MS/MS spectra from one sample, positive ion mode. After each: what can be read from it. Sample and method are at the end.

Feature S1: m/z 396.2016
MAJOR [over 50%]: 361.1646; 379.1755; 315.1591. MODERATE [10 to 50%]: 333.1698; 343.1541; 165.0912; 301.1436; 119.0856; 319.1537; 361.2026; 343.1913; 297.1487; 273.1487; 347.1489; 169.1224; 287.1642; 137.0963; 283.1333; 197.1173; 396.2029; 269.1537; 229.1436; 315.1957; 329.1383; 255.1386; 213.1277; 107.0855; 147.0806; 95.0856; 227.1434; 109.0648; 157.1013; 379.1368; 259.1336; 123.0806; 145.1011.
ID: Ion C20H30NO7+, likely [M+NH4]+ of C20H26O7; structure open. Eluted at 6.9 min.
Assigned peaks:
- 396.2029: C20H30NO7+ (precursor)
- 379.1755: C20H27O7+
- 361.1646: C20H25O6+
- 347.1489: C19H23O6+
- 343.1541: C20H23O5+
- 333.1698: C19H25O5+
- 329.1383: C19H21O5+
- 319.1537: C18H23O5+
- 315.1591: C19H23O4+
- 301.1436: C18H21O4+
- 297.1487: C19H21O3+
- 287.1642: C18H23O3+
- 283.1333: C18H19O3+
- 273.1487: C17H21O3+
- 269.1537: C18H21O2+
- 259.1336: C16H19O3+
- 255.1386: C17H19O2+
- 229.1436: C12H21O4+
- 227.1434: C16H19O+
- 213.1277: C15H17O+
- 197.1173: C11H17O3+
- 169.1224: C10H17O2+
- 165.0912: C10H13O2+
- 157.1013: C12H13+
- 147.0806: C10H11O+
- 145.1011: C11H13+
- 137.0963: C9H13O+
- 123.0806: C8H11O+
- 119.0856: C9H11+
- 109.0648: C7H9O+
- 107.0855: C8H11+
- 95.0856: C7H11+

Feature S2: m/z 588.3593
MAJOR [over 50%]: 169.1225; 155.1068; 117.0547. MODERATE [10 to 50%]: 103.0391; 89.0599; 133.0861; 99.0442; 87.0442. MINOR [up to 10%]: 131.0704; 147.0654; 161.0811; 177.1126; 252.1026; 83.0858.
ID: Ion C26H54NO13+, likely [M+NH4]+ of C26H50O13; structure open. Eluted at 7.0 min.
Assigned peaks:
- 169.1225: C10H17O2+
- 161.0811: C7H13O4+
- 155.1068: C9H15O2+
- 147.0654: C6H11O4+
- 133.0861: C6H13O3+
- 131.0704: C6H11O3+
- 117.0547: C5H9O3+
- 103.0391: C4H7O3+
- 99.0442: C5H7O2+
- 89.0599: C4H9O2+
- 87.0442: C4H7O2+

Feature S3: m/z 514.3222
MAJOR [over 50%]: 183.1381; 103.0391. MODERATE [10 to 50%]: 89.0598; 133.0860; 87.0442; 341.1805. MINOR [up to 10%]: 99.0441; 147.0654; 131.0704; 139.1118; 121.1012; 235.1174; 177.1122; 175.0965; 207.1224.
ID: Ion C23H48NO11+, likely [M+NH4]+ of C23H44O11; structure open. Eluted at 7.2 min.
Assigned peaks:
- 341.1805: C14H29O9+
- 235.1174: C10H19O6+
- 183.1381: C11H19O2+
- 177.1122: C8H17O4+
- 147.0654: C6H11O4+
- 139.1118: C9H15O+
- 133.0860: C6H13O3+
- 131.0704: C6H11O3+
- 121.1012: C9H13+
- 103.0391: C4H7O3+
- 99.0441: C5H7O2+
- 89.0598: C4H9O2+
- 87.0442: C4H7O2+

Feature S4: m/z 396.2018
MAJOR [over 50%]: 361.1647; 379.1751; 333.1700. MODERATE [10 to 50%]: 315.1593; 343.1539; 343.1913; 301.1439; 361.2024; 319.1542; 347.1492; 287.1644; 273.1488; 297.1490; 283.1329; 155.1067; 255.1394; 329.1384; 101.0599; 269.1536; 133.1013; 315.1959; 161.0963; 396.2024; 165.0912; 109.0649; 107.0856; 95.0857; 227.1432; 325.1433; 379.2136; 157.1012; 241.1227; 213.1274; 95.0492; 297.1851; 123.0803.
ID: Ion C20H30NO7+, likely [M+NH4]+ of C20H26O7; structure open. Eluted at 7.0 min.
Assigned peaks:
- 396.2024: C20H30NO7+ (precursor)
- 379.1751: C20H27O7+
- 361.1647: C20H25O6+
- 347.1492: C19H23O6+
- 343.1539: C20H23O5+
- 333.1700: C19H25O5+
- 329.1384: C19H21O5+
- 325.1433: C20H21O4+
- 319.1542: C18H23O5+
- 315.1593: C19H23O4+
- 301.1439: C18H21O4+
- 297.1490: C19H21O3+
- 287.1644: C18H23O3+
- 283.1329: C18H19O3+
- 273.1488: C17H21O3+
- 269.1536: C18H21O2+
- 227.1432: C16H19O+
- 213.1274: C15H17O+
- 165.0912: C10H13O2+
- 161.0963: C11H13O+
- 157.1012: C12H13+
- 155.1067: C9H15O2+
- 133.1013: C10H13+
- 123.0803: C8H11O+
- 109.0649: C7H9O+
- 107.0856: C8H11+
- 101.0599: C5H9O2+
- 95.0857: C7H11+
- 95.0492: C6H7O+

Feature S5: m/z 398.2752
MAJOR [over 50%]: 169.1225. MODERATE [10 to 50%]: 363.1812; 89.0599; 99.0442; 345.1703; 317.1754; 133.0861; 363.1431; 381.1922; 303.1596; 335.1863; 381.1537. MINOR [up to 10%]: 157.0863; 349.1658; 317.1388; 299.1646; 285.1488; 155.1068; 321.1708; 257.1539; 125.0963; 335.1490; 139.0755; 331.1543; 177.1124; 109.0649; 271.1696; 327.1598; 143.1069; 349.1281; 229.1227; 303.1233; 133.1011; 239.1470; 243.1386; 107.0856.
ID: Ion C18H40NO8+, likely [M+NH4]+ of C18H36O8; structure open. Likely class: Fatty Acyls. Eluted at 6.9 min.
Assigned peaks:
- 177.1124: C8H17O4+
- 169.1225: C10H17O2+
- 157.0863: C8H13O3+
- 155.1068: C9H15O2+
- 143.1069: C8H15O2+
- 139.0755: C8H11O2+
- 133.1011: C10H13+
- 133.0861: C6H13O3+
- 125.0963: C8H13O+
- 109.0649: C7H9O+
- 107.0856: C8H11+
- 99.0442: C5H7O2+
- 89.0599: C4H9O2+

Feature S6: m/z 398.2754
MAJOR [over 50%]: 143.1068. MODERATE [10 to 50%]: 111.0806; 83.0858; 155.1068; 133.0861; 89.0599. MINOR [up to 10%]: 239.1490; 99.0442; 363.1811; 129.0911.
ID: Ion C18H40NO8+, likely [M+NH4]+ of C18H36O8; structure open. Eluted at 6.8 min.
Assigned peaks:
- 239.1490: C10H23O6+
- 155.1068: C9H15O2+
- 143.1068: C8H15O2+
- 133.0861: C6H13O3+
- 111.0806: C7H11O+
- 99.0442: C5H7O2+
- 89.0599: C4H9O2+
- 83.0858: C6H11+

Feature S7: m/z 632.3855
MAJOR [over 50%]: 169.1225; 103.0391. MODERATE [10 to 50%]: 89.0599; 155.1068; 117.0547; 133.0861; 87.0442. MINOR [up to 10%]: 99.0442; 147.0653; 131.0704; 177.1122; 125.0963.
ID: Ion C28H58NO14+, likely [M+NH4]+ of C28H54O14; structure open. Eluted at 7.0 min.
Assigned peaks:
- 169.1225: C10H17O2+
- 155.1068: C9H15O2+
- 147.0653: C6H11O4+
- 133.0861: C6H13O3+
- 131.0704: C6H11O3+
- 117.0547: C5H9O3+
- 103.0391: C4H7O3+
- 99.0442: C5H7O2+
- 89.0599: C4H9O2+
- 87.0442: C4H7O2+

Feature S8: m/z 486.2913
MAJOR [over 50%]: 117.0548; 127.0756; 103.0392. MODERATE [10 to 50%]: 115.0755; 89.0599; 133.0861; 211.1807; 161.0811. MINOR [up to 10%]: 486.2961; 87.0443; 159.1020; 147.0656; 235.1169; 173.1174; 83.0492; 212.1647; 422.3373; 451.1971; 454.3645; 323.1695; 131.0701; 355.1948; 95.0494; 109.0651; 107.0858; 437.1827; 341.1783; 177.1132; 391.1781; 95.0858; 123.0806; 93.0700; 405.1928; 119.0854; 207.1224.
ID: Ion C21H44NO11+, likely [M+NH4]+ of C21H40O11; structure open. Likely class: Carboxylic acids and derivatives. Eluted at 6.8 min.
Assigned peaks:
- 486.2961: C21H44NO11+ (precursor)
- 323.1695: C14H27O8+
- 235.1169: C10H19O6+
- 212.1647: C12H22NO2+
- 173.1174: C9H17O3+
- 161.0811: C7H13O4+
- 159.1020: C8H15O3+
- 147.0656: C6H11O4+
- 133.0861: C6H13O3+
- 131.0701: C6H11O3+
- 127.0756: C7H11O2+
- 117.0548: C5H9O3+
- 115.0755: C6H11O2+
- 103.0392: C4H7O3+
- 89.0599: C4H9O2+
- 87.0443: C4H7O2+
- 83.0492: C5H7O+

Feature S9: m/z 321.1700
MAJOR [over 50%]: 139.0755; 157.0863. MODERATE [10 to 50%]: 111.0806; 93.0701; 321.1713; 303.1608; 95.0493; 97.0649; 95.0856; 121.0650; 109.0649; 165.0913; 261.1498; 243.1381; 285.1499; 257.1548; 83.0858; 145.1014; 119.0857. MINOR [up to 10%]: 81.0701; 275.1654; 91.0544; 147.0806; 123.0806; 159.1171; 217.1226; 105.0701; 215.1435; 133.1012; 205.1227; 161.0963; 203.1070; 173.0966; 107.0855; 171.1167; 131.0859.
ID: The ion is C18H25O5+. Eluted at 6.8 min.
Assigned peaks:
- 321.1713: C18H25O5+ (precursor)
- 243.1381: C16H19O2+
- 217.1226: C14H17O2+
- 215.1435: C15H19O+
- 205.1227: C13H17O2+
- 203.1070: C13H15O2+
- 173.0966: C12H13O+
- 171.1167: C13H15+
- 165.0913: C10H13O2+
- 161.0963: C11H13O+
- 159.1171: C12H15+
- 157.0863: C8H13O3+
- 147.0806: C10H11O+
- 145.1014: C11H13+
- 139.0755: C8H11O2+
- 133.1012: C10H13+
- 131.0859: C10H11+
- 123.0806: C8H11O+
- 121.0650: C8H9O+
- 119.0857: C9H11+
- 111.0806: C7H11O+
- 109.0649: C7H9O+
- 107.0855: C8H11+
- 105.0701: C8H9+
- 97.0649: C6H9O+
- 95.0856: C7H11+
- 95.0493: C6H7O+
- 93.0701: C7H9+
- 91.0544: C7H7+
- 83.0858: C6H11+
- 81.0701: C6H9+

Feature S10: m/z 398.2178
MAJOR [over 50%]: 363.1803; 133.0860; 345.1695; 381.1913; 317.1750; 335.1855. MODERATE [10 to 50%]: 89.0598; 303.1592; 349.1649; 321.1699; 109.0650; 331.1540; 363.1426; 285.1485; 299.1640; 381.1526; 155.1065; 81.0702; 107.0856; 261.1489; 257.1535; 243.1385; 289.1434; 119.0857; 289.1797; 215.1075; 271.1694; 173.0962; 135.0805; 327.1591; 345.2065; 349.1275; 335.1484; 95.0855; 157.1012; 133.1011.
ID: Ion C20H32NO7+, likely [M+NH4]+ of C20H28O7; structure open. Eluted at 7.3 min.
Assigned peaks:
- 381.1913: C20H29O7+
- 363.1803: C20H27O6+
- 349.1649: C19H25O6+
- 345.1695: C20H25O5+
- 335.1855: C19H27O5+
- 335.1484: C18H23O6+
- 331.1540: C19H23O5+
- 327.1591: C20H23O4+
- 321.1699: C18H25O5+
- 317.1750: C19H25O4+
- 303.1592: C18H23O4+
- 299.1640: C19H23O3+
- 289.1797: C18H25O3+
- 289.1434: C17H21O4+
- 285.1485: C18H21O3+
- 271.1694: C18H23O2+
- 261.1489: C16H21O3+
- 257.1535: C17H21O2+
- 215.1075: C14H15O2+
- 173.0962: C12H13O+
- 157.1012: C12H13+
- 155.1065: C9H15O2+
- 135.0805: C9H11O+
- 133.1011: C10H13+
- 133.0860: C6H13O3+
- 119.0857: C9H11+
- 109.0650: C7H9O+
- 107.0856: C8H11+
- 95.0855: C7H11+
- 89.0598: C4H9O2+
- 81.0702: C6H9+

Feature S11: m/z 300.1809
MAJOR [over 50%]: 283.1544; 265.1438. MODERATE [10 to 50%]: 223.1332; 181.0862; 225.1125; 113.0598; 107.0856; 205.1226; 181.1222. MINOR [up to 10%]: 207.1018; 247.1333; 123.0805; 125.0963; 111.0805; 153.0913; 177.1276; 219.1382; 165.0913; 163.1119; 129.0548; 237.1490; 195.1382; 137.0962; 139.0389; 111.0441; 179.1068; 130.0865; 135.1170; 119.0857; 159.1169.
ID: Ion C15H26NO5+, likely [M+NH4]+ of C15H22O5; structure open. Eluted at 6.7 min.
Assigned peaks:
- 283.1544: C15H23O5+
- 265.1438: C15H21O4+
- 247.1333: C15H19O3+
- 237.1490: C14H21O3+
- 225.1125: C12H17O4+
- 223.1332: C13H19O3+
- 219.1382: C14H19O2+
- 207.1018: C12H15O3+
- 205.1226: C13H17O2+
- 181.1222: C11H17O2+
- 181.0862: C10H13O3+
- 177.1276: C12H17O+
- 165.0913: C10H13O2+
- 163.1119: C11H15O+
- 153.0913: C9H13O2+
- 129.0548: C6H9O3+
- 125.0963: C8H13O+
- 123.0805: C8H11O+
- 113.0598: C6H9O2+
- 111.0805: C7H11O+
- 107.0856: C8H11+

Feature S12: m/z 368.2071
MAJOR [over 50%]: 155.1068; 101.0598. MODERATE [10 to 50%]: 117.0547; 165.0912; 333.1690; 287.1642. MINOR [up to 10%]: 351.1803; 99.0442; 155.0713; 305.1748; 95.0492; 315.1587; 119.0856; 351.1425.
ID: Ion C19H30NO6+, likely [M+NH4]+ of C19H26O6; structure open. Eluted at 7.0 min.
Assigned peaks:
- 351.1803: C19H27O6+
- 333.1690: C19H25O5+
- 315.1587: C19H23O4+
- 305.1748: C18H25O4+
- 287.1642: C18H23O3+
- 165.0912: C10H13O2+
- 155.1068: C9H15O2+
- 155.0713: C8H11O3+
- 119.0856: C9H11+
- 117.0547: C5H9O3+
- 101.0598: C5H9O2+
- 99.0442: C5H7O2+
- 95.0492: C6H7O+

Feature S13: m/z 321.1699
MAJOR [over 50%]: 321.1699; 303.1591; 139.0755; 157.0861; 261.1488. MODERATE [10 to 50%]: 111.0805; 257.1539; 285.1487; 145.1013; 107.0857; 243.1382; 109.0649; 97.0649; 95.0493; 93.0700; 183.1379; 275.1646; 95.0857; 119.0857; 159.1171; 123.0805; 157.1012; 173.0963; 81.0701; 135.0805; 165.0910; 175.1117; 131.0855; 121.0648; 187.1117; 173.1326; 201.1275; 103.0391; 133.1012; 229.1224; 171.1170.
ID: The ion is C18H25O5+. Eluted at 7.2 min.
Assigned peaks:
- 321.1699: C18H25O5+ (precursor)
- 303.1591: C18H23O4+
- 285.1487: C18H21O3+
- 275.1646: C17H23O3+
- 261.1488: C16H21O3+
- 257.1539: C17H21O2+
- 243.1382: C16H19O2+
- 229.1224: C15H17O2+
- 201.1275: C14H17O+
- 187.1117: C13H15O+
- 183.1379: C11H19O2+
- 175.1117: C12H15O+
- 173.1326: C13H17+
- 173.0963: C12H13O+
- 171.1170: C13H15+
- 165.0910: C10H13O2+
- 159.1171: C12H15+
- 157.1012: C12H13+
- 157.0861: C8H13O3+
- 145.1013: C11H13+
- 139.0755: C8H11O2+
- 135.0805: C9H11O+
- 133.1012: C10H13+
- 131.0855: C10H11+
- 123.0805: C8H11O+
- 121.0648: C8H9O+
- 119.0857: C9H11+
- 111.0805: C7H11O+
- 109.0649: C7H9O+
- 107.0857: C8H11+
- 103.0391: C4H7O3+
- 97.0649: C6H9O+
- 95.0857: C7H11+
- 95.0493: C6H7O+
- 93.0700: C7H9+
- 81.0701: C6H9+

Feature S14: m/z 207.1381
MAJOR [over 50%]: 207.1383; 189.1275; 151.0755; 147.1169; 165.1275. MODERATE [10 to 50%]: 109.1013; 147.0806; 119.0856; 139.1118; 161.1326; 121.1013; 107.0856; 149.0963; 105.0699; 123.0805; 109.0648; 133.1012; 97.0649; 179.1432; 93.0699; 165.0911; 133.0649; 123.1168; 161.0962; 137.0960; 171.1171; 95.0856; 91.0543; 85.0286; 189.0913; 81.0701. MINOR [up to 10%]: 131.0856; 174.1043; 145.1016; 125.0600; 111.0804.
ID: The ion is C13H19O2+. Eluted at 7.1 min.
Assigned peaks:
- 207.1383: C13H19O2+ (precursor)
- 189.1275: C13H17O+
- 179.1432: C12H19O+
- 174.1043: C12H14O+•
- 171.1171: C13H15+
- 165.1275: C11H17O+
- 165.0911: C10H13O2+
- 161.1326: C12H17+
- 161.0962: C11H13O+
- 151.0755: C9H11O2+
- 149.0963: C10H13O+
- 147.1169: C11H15+
- 147.0806: C10H11O+
- 145.1016: C11H13+
- 139.1118: C9H15O+
- 137.0960: C9H13O+
- 133.1012: C10H13+
- 133.0649: C9H9O+
- 131.0856: C10H11+
- 125.0600: C7H9O2+
- 123.1168: C9H15+
- 123.0805: C8H11O+
- 121.1013: C9H13+
- 119.0856: C9H11+
- 111.0804: C7H11O+
- 109.1013: C8H13+
- 109.0648: C7H9O+
- 107.0856: C8H11+
- 105.0699: C8H9+
- 97.0649: C6H9O+
- 95.0856: C7H11+
- 93.0699: C7H9+
- 91.0543: C7H7+
- 85.0286: C4H5O2+
- 81.0701: C6H9+

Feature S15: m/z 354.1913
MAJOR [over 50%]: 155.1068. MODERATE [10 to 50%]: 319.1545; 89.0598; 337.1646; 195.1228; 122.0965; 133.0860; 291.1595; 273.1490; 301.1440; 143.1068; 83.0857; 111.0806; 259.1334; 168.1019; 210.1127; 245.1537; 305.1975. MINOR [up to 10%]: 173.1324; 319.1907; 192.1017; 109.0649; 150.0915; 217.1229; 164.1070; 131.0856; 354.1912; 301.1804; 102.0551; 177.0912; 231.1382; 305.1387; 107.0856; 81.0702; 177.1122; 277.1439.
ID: The ion is C18H28NO6+. Eluted at 7.1 min.
Assigned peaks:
- 354.1912: C18H28NO6+ (precursor)
- 337.1646: C18H25O6+
- 319.1545: C18H23O5+
- 305.1387: C17H21O5+
- 301.1440: C18H21O4+
- 291.1595: C17H23O4+
- 277.1439: C16H21O4+
- 273.1490: C17H21O3+
- 259.1334: C16H19O3+
- 245.1537: C16H21O2+
- 231.1382: C15H19O2+
- 217.1229: C14H17O2+
- 210.1127: C11H16NO3+
- 195.1228: C8H19O5+
- 192.1017: C11H14NO2+
- 177.1122: C8H17O4+
- 177.0912: C11H13O2+
- 173.1324: C13H17+
- 168.1019: C9H14NO2+
- 164.1070: C10H14NO+
- 155.1068: C9H15O2+
- 150.0915: C9H12NO+
- 143.1068: C8H15O2+
- 133.0860: C6H13O3+
- 131.0856: C10H11+
- 111.0806: C7H11O+
- 109.0649: C7H9O+
- 107.0856: C8H11+
- 89.0598: C4H9O2+
- 83.0857: C6H11+
- 81.0702: C6H9+

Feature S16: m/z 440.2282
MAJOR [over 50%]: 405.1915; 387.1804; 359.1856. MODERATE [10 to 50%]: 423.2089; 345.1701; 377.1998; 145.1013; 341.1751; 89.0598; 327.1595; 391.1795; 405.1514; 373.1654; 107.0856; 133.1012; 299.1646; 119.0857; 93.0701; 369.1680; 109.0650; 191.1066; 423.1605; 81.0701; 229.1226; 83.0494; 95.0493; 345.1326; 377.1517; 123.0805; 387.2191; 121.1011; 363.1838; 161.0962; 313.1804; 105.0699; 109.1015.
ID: Ion C22H34NO8+, likely [M+NH4]+ of C22H30O8; structure open. Eluted at 6.8 min.
Assigned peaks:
- 405.1915: C22H29O7+
- 387.1804: C22H27O6+
- 373.1654: C21H25O6+
- 359.1856: C21H27O5+
- 345.1701: C20H25O5+
- 345.1326: C19H21O6+
- 341.1751: C21H25O4+
- 327.1595: C20H23O4+
- 313.1804: C20H25O3+
- 299.1646: C19H23O3+
- 229.1226: C15H17O2+
- 191.1066: C12H15O2+
- 161.0962: C11H13O+
- 145.1013: C11H13+
- 133.1012: C10H13+
- 123.0805: C8H11O+
- 121.1011: C9H13+
- 119.0857: C9H11+
- 109.1015: C8H13+
- 109.0650: C7H9O+
- 107.0856: C8H11+
- 105.0699: C8H9+
- 95.0493: C6H7O+
- 93.0701: C7H9+
- 89.0598: C4H9O2+
- 83.0494: C5H7O+
- 81.0701: C6H9+

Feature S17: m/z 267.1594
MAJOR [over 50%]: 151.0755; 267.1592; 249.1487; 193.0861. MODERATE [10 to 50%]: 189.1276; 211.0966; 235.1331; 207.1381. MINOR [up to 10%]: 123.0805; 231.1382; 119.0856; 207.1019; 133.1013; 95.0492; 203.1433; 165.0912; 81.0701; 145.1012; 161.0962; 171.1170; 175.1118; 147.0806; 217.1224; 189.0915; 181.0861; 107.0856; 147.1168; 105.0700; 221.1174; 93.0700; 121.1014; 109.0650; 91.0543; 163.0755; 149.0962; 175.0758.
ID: The ion is C15H23O4+. Eluted at 6.8 min.
Assigned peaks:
- 267.1592: C15H23O4+ (precursor)
- 249.1487: C15H21O3+
- 235.1331: C14H19O3+
- 231.1382: C15H19O2+
- 221.1174: C13H17O3+
- 217.1224: C14H17O2+
- 211.0966: C11H15O4+
- 207.1381: C13H19O2+
- 207.1019: C12H15O3+
- 203.1433: C14H19O+
- 193.0861: C11H13O3+
- 189.1276: C13H17O+
- 189.0915: C12H13O2+
- 181.0861: C10H13O3+
- 175.1118: C12H15O+
- 171.1170: C13H15+
- 165.0912: C10H13O2+
- 163.0755: C10H11O2+
- 161.0962: C11H13O+
- 151.0755: C9H11O2+
- 149.0962: C10H13O+
- 147.1168: C11H15+
- 147.0806: C10H11O+
- 145.1012: C11H13+
- 133.1013: C10H13+
- 123.0805: C8H11O+
- 121.1014: C9H13+
- 119.0856: C9H11+
- 109.0650: C7H9O+
- 107.0856: C8H11+
- 105.0700: C8H9+
- 95.0492: C6H7O+
- 93.0700: C7H9+
- 91.0543: C7H7+
- 81.0701: C6H9+

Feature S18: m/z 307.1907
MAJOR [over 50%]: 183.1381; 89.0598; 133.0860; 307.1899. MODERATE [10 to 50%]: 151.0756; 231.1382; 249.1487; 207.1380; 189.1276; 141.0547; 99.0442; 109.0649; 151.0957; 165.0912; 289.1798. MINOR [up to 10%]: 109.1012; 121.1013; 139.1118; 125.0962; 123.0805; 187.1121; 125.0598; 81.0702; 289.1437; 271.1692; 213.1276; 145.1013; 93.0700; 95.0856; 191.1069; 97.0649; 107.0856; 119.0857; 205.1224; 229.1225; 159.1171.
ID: The ion is C18H27O4+. Eluted at 7.0 min.
Assigned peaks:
- 307.1899: C18H27O4+ (precursor)
- 289.1798: C18H25O3+
- 271.1692: C18H23O2+
- 249.1487: C15H21O3+
- 231.1382: C15H19O2+
- 229.1225: C15H17O2+
- 213.1276: C15H17O+
- 207.1380: C13H19O2+
- 205.1224: C13H17O2+
- 191.1069: C12H15O2+
- 189.1276: C13H17O+
- 187.1121: C13H15O+
- 183.1381: C11H19O2+
- 165.0912: C10H13O2+
- 159.1171: C12H15+
- 151.0957: C6H15O4+
- 151.0756: C9H11O2+
- 145.1013: C11H13+
- 141.0547: C7H9O3+
- 139.1118: C9H15O+
- 125.0962: C8H13O+
- 125.0598: C7H9O2+
- 123.0805: C8H11O+
- 121.1013: C9H13+
- 119.0857: C9H11+
- 109.1012: C8H13+
- 109.0649: C7H9O+
- 107.0856: C8H11+
- 99.0442: C5H7O2+
- 97.0649: C6H9O+
- 95.0856: C7H11+
- 93.0700: C7H9+
- 81.0702: C6H9+

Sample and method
Source given for the study: Ocean Environmental Samples
Mass spectrometer: Q Exactive
Method: Q Exactive
Dataset: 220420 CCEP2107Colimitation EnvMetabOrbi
Tags: Ocean
Accession: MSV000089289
